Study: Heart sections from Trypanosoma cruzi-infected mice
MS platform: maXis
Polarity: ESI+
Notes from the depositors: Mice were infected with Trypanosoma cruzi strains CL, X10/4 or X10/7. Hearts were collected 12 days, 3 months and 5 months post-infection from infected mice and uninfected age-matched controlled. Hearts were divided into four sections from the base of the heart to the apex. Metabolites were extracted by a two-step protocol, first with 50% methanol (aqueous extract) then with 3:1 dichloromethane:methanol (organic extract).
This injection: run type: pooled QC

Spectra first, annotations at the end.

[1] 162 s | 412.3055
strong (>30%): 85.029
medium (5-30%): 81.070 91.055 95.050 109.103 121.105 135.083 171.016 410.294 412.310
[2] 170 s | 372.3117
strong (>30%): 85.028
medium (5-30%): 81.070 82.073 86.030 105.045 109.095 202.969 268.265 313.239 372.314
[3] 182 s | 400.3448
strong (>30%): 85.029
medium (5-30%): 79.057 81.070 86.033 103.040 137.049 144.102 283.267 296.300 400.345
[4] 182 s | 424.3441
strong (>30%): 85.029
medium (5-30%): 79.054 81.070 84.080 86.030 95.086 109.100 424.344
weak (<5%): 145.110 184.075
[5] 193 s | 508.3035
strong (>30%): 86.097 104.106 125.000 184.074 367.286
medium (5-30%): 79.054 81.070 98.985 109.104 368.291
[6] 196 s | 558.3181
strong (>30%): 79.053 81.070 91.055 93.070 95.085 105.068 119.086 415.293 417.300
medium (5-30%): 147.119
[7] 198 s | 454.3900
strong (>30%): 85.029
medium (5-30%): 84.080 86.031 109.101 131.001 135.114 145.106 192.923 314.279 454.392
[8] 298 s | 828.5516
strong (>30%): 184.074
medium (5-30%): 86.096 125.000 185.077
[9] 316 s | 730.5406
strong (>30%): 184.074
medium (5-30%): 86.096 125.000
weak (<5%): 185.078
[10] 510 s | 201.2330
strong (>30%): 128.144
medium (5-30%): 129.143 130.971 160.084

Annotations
1 (412.3055): Fragments: 95.050 C6H7O+, 91.055 C7H7+, 85.029 C4H5O2+, 81.070 C6H9+. Ion formula C23H42NO5+; adduct and structure open. Estimated probability 0.93.
2 (372.3117): Ion formula C21H42NO4+; adduct and structure open. Likely class: Fatty Acyls.
3 (400.3448): Fragments: 144.102 C7H14NO2+, 85.029 C4H5O2+, 81.070 C6H9+. Fragments are those of a acylcarnitine. Mass fits CAR 16:0, C23H45NO4, as [M+H]+. Branching and the place of the chain on the backbone are not determined.
4 (424.3441): Fragment formulas: 85.029 C4H5O2+, 81.070 C6H9+. Ion formula C25H46NO4+; adduct and structure open. Likely class: Fatty Acyls. Estimated probability 0.99.
5 (508.3035): Ion formula C24H47NO8P+; adduct and structure open. Likely class: Glycerophospholipids.
6 (558.3181): Ion formula C28H49NO8P+; adduct and structure open. Likely class: Glycerophospholipids.
7 (454.3900): Ion formula C27H52NO4+; adduct and structure open.
8 (828.5516): Lipid: PC 40:9 (C48H78NO8P, [M+H]+). Only the total of carbons and double bonds is known.
9 (730.5406): Level 3: PC 32:2 | C40H76NO8P | [M+H]+. Only the total of carbons and double bonds is known.
10 (201.2330): Likely formula C12H28N2 ([M+H]+, ion C12H29N2+). Likely class: Organonitrogen compounds. Estimated probability 0.96.
Possible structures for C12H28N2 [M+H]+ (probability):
  dodecane-1,12-diamine, NCCCCCCCCCCCCN (0.10)
  not listed (0.90)
